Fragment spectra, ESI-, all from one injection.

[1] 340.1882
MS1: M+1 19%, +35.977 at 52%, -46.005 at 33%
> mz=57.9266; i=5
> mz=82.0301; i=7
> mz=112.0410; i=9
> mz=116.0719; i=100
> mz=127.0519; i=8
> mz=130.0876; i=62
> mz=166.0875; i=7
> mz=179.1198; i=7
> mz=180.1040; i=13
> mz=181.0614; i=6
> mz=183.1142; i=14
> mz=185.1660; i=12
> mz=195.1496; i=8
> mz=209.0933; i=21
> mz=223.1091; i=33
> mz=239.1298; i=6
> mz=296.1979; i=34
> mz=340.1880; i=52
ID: Ion formula C16H26N3O5-; adduct and structure open. Retention 163 s. Collision energy 77.
Peaks:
- 82.0301 C4H4NO-
- 112.0410 C5H6NO2-
- 116.0719 C5H10NO2-
- 127.0519 C5H7N2O2-
- 130.0876 C6H12NO2-
- 166.0875 C9H12NO2-
- 179.1198 C10H15N2O-
- 180.1040 C10H14NO2-
- 181.0614 C8H9N2O3-
- 183.1142 C9H15N2O2-
- 185.1660 C10H21N2O-
- 195.1496 C11H19N2O-
- 209.0933 C10H13N2O3-
- 223.1091 C11H15N2O3-
- 239.1298 C13H19O4-
- 296.1979 C15H26N3O3- (CO2 lost)
- 340.1880 precursor

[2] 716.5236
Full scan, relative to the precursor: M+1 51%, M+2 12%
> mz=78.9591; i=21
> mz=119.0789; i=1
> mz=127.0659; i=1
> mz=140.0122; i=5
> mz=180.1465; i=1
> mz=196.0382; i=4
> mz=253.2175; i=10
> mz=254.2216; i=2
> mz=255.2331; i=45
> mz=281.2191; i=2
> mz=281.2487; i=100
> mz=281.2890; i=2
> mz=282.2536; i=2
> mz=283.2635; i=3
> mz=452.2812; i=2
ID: Fragments are those of a phosphatidylethanolamine. Mass fits PE 16:0_18:1, C39H76NO8P, as [M-H]-. Retention 166 s. Collision energy 77.
Peaks:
- 78.9591 O3P-
- 140.0122 C2H7NO4P-
- 253.2175 C16H29O2-
- 255.2331 C16H31O2-
- 281.2487 C18H33O2-

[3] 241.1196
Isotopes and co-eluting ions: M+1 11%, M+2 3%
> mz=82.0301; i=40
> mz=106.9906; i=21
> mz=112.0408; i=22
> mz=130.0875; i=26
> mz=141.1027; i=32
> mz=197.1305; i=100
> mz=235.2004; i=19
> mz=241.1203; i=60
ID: Ion C11H17N2O4-, likely [M-H]- of C11H18N2O4; structure open. Class: Carboxylic acids and derivatives. Retention 182 s. Collision energy 77.
Candidates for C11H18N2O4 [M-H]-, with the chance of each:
- Pyroglutamylleucine, CC(C)CC(NC(=O)C1CCC(=O)N1)C(=O)O (0.41)
- PyroglutamylIsoleucine, CCC(C)C(NC(=O)C1CCC(=O)N1)C(=O)O (0.28)
- 2-[(5-oxopyrrolidine-2-carbonyl)amino]hexanoic acid, CCCCC(NC(=O)C1CCC(=O)N1)C(=O)O (0.05)
- something else (0.26)
Peaks:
- 82.0301 C4H4NO-
- 112.0408 C5H6NO2-
- 130.0875 C6H12NO2-
- 141.1027 C7H13N2O-
- 197.1305 C10H17N2O2- (CO2 lost)
- 241.1203 precursor

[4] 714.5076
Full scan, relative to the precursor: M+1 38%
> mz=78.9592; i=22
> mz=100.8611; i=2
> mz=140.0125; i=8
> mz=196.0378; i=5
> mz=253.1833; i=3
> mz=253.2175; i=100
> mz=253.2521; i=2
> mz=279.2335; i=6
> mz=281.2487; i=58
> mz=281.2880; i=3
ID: phosphatidylethanolamine; PE 16:1_18:1; C39H74NO8P; [M-H]-. Chain lengths come from the fragments; sn-positions and double-bond positions are open. Retention 173 s. Collision energy 77.
Peaks:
- 78.9592 O3P-
- 140.0125 C2H7NO4P-
- 196.0378 C5H11NO5P-
- 253.2175 C16H29O2-
- 279.2335 C18H31O2-
- 281.2487 C18H33O2-

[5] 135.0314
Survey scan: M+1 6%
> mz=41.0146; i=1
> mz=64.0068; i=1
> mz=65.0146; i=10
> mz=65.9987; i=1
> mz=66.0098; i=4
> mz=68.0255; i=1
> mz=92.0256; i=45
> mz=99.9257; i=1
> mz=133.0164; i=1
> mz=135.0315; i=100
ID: Ion formula C5H3N4O-; adduct and structure open. Class: Imidazopyrimidines. Retention 171 s. Collision energy 77.
Peaks:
- 65.0146 C3HN2- (C2H2N2O lost)
- 92.0256 C4H2N3- (HNCO lost)
- 135.0315 precursor

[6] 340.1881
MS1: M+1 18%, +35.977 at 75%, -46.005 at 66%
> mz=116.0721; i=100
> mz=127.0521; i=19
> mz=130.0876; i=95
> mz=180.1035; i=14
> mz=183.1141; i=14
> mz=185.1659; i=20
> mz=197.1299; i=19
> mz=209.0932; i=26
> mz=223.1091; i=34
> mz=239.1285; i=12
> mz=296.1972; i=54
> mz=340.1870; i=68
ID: Ion formula C16H26N3O5-; adduct and structure open. Retention 159 s. Collision energy 77.
Peaks:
- 116.0721 C5H10NO2-
- 127.0521 C5H7N2O2-
- 130.0876 C6H12NO2-
- 180.1035 C10H14NO2-
- 183.1141 C9H15N2O2-
- 185.1659 C10H21N2O-
- 197.1299 C10H17N2O2-
- 209.0932 C10H13N2O3-
- 223.1091 C11H15N2O3-
- 239.1285 C13H19O4-
- 296.1972 C15H26N3O3- (CO2 lost)
- 340.1870 precursor

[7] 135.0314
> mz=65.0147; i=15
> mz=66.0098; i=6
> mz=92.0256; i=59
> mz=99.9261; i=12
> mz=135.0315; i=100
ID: Ion formula C5H3N4O-; adduct and structure open. Retention 177 s. Collision energy 77.
Peaks:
- 65.0147 C3HN2- (C2H2N2O lost)
- 92.0256 C4H2N3- (HNCO lost)
- 135.0315 precursor

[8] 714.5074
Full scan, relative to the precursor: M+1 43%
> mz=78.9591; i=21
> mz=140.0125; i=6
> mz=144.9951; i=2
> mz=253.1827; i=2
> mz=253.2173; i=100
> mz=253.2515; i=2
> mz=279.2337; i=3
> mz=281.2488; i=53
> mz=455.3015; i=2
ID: PE 16:1_18:1, C39H74NO8P, [M-H]-; phosphatidylethanolamine by its class-specific fragments. Retention 162 s. Collision energy 77.
Peaks:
- 78.9591 O3P-
- 140.0125 C2H7NO4P-
- 253.2173 C16H29O2-
- 281.2488 C18H33O2-

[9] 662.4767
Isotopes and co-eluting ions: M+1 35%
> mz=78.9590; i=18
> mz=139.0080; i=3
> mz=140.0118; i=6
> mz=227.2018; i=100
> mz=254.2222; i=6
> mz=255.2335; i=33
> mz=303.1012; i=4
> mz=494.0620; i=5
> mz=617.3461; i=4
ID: Fragments are those of a phosphatidylethanolamine. Mass fits PE 14:0_16:0, C35H70NO8P, as [M-H]-. Retention 160 s. Collision energy 77.
Peaks:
- 78.9590 O3P-
- 140.0118 C2H7NO4P-
- 227.2018 C14H27O2-
- 255.2335 C16H31O2-

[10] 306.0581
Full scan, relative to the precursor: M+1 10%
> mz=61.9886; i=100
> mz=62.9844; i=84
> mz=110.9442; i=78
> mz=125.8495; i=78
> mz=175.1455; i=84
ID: Unknown. Retention 179 s. Collision energy 77.

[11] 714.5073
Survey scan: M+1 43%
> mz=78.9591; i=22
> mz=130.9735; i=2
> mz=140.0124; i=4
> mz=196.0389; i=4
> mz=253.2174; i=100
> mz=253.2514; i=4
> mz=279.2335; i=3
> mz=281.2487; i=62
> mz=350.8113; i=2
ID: Lipid: PE 16:1_18:1 (C39H74NO8P, [M-H]-). Chain lengths come from the fragments; sn-positions and double-bond positions are open. Retention 177 s. Collision energy 77.
Peaks:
- 78.9591 O3P-
- 140.0124 C2H7NO4P-
- 196.0389 C5H11NO5P-
- 253.2174 C16H29O2-
- 281.2487 C18H33O2-

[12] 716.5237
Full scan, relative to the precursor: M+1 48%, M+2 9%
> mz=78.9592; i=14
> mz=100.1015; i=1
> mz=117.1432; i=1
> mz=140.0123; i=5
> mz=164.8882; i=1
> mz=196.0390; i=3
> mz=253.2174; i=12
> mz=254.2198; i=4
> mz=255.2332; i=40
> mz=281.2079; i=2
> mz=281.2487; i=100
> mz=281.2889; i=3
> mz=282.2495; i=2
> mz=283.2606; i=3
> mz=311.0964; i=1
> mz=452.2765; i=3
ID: Level 3: PE 16:0_18:1 | C39H76NO8P | [M-H]-. Retention 177 s. Collision energy 77.
Peaks:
- 78.9592 O3P-
- 140.0123 C2H7NO4P-
- 253.2174 C16H29O2-
- 255.2332 C16H31O2-
- 281.2487 C18H33O2-

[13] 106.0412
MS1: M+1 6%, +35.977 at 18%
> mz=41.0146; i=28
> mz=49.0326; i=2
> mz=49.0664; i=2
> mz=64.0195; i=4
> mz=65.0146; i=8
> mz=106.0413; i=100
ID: Ion C5H4N3-, likely [M-H]- of C5H5N3; structure open. Retention 181 s. Collision energy 77.
Candidates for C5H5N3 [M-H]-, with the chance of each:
- 5-ethynyl-1H-imidazol-2-amine, C#Cc1cnc(N)[nH]1 (0.11)
- CC(CC#N)=NC#N (in silico) (0.04)
- something else (0.85)
Peaks:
- 64.0195 C4H2N- (CH2N2 lost)
- 65.0146 C3HN2- (C2H3N lost)
- 106.0413 precursor

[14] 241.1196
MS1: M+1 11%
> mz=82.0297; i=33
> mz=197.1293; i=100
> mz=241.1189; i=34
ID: Ion C11H17N2O4-, likely [M-H]- of C11H18N2O4; structure open. Retention 174 s. Collision energy 77.
Candidates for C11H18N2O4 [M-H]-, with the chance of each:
- Pyroglutamylleucine, CC(C)CC(NC(=O)C1CCC(=O)N1)C(=O)O (0.18)
- PyroglutamylIsoleucine, CCC(C)C(NC(=O)C1CCC(=O)N1)C(=O)O (0.04)
- something else (0.78)
Peaks:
- 82.0297 C4H4NO-
- 197.1293 C10H17N2O2- (CO2 lost)
- 241.1189 precursor

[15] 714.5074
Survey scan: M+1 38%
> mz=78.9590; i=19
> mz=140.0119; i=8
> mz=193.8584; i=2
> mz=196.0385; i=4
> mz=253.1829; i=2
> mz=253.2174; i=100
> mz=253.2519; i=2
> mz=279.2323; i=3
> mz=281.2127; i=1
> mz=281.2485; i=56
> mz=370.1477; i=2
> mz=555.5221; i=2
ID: Lipid: PE 16:1_18:1 (C39H74NO8P, [M-H]-). Retention 181 s. Collision energy 77.
Peaks:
- 78.9590 O3P-
- 140.0119 C2H7NO4P-
- 196.0385 C5H11NO5P-
- 253.2174 C16H29O2-
- 281.2485 C18H33O2-

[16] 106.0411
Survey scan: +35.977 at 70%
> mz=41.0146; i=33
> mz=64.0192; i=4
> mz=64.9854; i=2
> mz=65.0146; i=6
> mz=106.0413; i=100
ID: Ion C5H4N3-, likely [M-H]- of C5H5N3; structure open. Retention 176 s. Collision energy 77.
Candidates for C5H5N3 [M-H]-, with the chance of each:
- 5-ethynyl-1H-imidazol-2-amine, C#Cc1cnc(N)[nH]1 (0.11)
- CC(CC#N)=NC#N (in silico) (0.04)
- something else (0.85)
Peaks:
- 64.0192 C4H2N- (CH2N2 lost)
- 65.0146 C3HN2- (C2H3N lost)
- 106.0413 precursor

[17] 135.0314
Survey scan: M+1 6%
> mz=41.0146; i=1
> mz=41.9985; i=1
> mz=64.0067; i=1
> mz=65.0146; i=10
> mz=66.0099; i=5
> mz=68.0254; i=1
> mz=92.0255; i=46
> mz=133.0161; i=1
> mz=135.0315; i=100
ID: Ion formula C5H3N4O-; adduct and structure open. Retention 164 s. Collision energy 77.
Peaks:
- 65.0146 C3HN2- (C2H2N2O lost)
- 92.0255 C4H2N3- (HNCO lost)
- 135.0315 precursor

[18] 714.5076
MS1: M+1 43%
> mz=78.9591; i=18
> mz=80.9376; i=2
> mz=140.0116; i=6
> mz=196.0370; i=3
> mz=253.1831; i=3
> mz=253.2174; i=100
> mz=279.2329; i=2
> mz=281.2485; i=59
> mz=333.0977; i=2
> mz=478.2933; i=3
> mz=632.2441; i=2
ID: Fragments are those of a phosphatidylethanolamine. Mass fits PE 16:1_18:1, C39H74NO8P, as [M-H]-. Retention 169 s. Collision energy 77.
Peaks:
- 78.9591 O3P-
- 140.0116 C2H7NO4P-
- 253.2174 C16H29O2-
- 281.2485 C18H33O2-

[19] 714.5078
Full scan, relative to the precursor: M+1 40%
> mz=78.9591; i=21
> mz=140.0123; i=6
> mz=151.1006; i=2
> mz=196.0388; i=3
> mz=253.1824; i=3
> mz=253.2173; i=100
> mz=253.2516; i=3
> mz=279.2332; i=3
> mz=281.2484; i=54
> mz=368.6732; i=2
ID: Fragments are those of a phosphatidylethanolamine. Mass fits PE 16:1_18:1, C39H74NO8P, as [M-H]-. Retention 166 s. Collision energy 77.
Peaks:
- 78.9591 O3P-
- 140.0123 C2H7NO4P-
- 253.2173 C16H29O2-
- 281.2484 C18H33O2-

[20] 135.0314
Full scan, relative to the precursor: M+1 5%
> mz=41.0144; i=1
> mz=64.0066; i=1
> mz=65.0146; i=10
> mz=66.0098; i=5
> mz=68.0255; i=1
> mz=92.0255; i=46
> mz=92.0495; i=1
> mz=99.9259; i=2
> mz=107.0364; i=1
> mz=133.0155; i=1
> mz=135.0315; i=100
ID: Ion formula C5H3N4O-; adduct and structure open. Class: Imidazopyrimidines. Retention 174 s. Collision energy 77.
Peaks:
- 65.0146 C3HN2- (C2H2N2O lost)
- 92.0255 C4H2N3- (HNCO lost)
- 135.0315 precursor

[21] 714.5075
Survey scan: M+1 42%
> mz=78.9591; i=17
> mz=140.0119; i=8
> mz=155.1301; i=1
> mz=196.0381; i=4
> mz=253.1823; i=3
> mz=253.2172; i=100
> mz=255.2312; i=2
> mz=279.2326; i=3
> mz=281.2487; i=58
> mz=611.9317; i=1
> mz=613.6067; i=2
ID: Head-group and chain ions give phosphatidylethanolamine: PE 16:1_18:1, C39H74NO8P, [M-H]-. Retention 158 s. Collision energy 77.
Peaks:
- 78.9591 O3P-
- 140.0119 C2H7NO4P-
- 253.2172 C16H29O2-
- 281.2487 C18H33O2-

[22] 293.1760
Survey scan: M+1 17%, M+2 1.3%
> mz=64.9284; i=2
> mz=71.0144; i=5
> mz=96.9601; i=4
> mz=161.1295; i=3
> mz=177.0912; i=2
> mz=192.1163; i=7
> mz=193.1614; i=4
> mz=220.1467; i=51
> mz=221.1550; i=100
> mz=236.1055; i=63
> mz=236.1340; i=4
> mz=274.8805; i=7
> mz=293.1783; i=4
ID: Unknown. Retention 178 s. Collision energy 77.

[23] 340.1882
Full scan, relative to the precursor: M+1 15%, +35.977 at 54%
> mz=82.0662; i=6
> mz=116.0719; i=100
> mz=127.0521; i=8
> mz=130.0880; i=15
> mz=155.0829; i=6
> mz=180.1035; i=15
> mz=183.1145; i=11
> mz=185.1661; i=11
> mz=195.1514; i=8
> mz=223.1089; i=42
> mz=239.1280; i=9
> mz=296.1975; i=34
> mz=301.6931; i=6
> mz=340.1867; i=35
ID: Ion formula C16H26N3O5-; adduct and structure open. Retention 170 s. Collision energy 77.
Peaks:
- 82.0662 C5H8N-
- 116.0719 C5H10NO2-
- 127.0521 C5H7N2O2-
- 130.0880 C6H12NO2-
- 155.0829 C7H11N2O2-
- 180.1035 C10H14NO2-
- 183.1145 C9H15N2O2-
- 185.1661 C10H21N2O-
- 195.1514 C11H19N2O-
- 223.1089 C11H15N2O3-
- 296.1975 C15H26N3O3- (CO2 lost)
- 340.1867 precursor

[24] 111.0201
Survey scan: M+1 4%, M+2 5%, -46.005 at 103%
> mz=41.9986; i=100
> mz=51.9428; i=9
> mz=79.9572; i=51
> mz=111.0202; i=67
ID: Ion formula C4H3N2O2-; adduct and structure open. Retention 176 s. Collision energy 77.
Peaks:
- 41.9986 CNO- (C3H3NO lost)
- 111.0202 precursor

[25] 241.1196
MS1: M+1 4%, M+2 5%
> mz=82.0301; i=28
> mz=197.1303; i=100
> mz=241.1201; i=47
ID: Ion C11H17N2O4-, likely [M-H]- of C11H18N2O4; structure open. Retention 165 s. Collision energy 77.
Candidates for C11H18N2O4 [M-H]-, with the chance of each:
- Pyroglutamylleucine, CC(C)CC(NC(=O)C1CCC(=O)N1)C(=O)O (0.18)
- PyroglutamylIsoleucine, CCC(C)C(NC(=O)C1CCC(=O)N1)C(=O)O (0.04)
- something else (0.78)
Peaks:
- 82.0301 C4H4NO-
- 197.1303 C10H17N2O2- (CO2 lost)
- 241.1201 precursor

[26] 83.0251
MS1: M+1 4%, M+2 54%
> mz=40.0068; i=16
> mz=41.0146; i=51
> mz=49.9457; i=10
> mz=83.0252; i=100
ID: Ion C3H3N2O-, likely [M-H]- of C3H4N2O; structure open. Retention 161 s. Collision energy 77.
Candidates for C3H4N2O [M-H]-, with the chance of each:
- N-cyanoacetamide, CC(=O)NC#N (0.20)
- something else (0.80)

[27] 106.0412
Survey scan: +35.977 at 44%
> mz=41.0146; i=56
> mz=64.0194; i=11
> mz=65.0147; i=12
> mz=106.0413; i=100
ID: Ion C5H4N3-, likely [M-H]- of C5H5N3; structure open. Retention 171 s. Collision energy 77.
Candidates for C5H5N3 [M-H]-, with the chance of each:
- 5-ethynyl-1H-imidazol-2-amine, C#Cc1cnc(N)[nH]1 (0.11)
- CC(CC#N)=NC#N (in silico) (0.04)
- something else (0.85)
Peaks:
- 64.0194 C4H2N- (CH2N2 lost)
- 65.0147 C3HN2- (C2H3N lost)
- 106.0413 precursor

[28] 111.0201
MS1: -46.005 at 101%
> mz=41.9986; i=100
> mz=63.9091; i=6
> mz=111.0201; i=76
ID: Ion formula C4H3N2O2-; adduct and structure open. Retention 169 s. Collision energy 77.
Peaks:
- 41.9986 CNO- (C3H3NO lost)
- 111.0201 precursor

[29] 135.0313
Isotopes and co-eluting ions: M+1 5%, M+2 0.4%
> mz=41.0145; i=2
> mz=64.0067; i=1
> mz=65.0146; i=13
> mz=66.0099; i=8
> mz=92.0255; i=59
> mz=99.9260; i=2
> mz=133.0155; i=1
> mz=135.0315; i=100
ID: Ion formula C5H3N4O-; adduct and structure open. Class: Imidazopyrimidines. Retention 161 s. Collision energy 77.
Peaks:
- 65.0146 C3HN2- (C2H2N2O lost)
- 92.0255 C4H2N3- (HNCO lost)
- 135.0315 precursor

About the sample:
Organism: Escherichia coli
MS platform: Thermo Orbitrap Exploris 240
Time: 0 h
Dose: 4x MIC
Material: bacterial cell pellet
Strain: clinical isolate
Title: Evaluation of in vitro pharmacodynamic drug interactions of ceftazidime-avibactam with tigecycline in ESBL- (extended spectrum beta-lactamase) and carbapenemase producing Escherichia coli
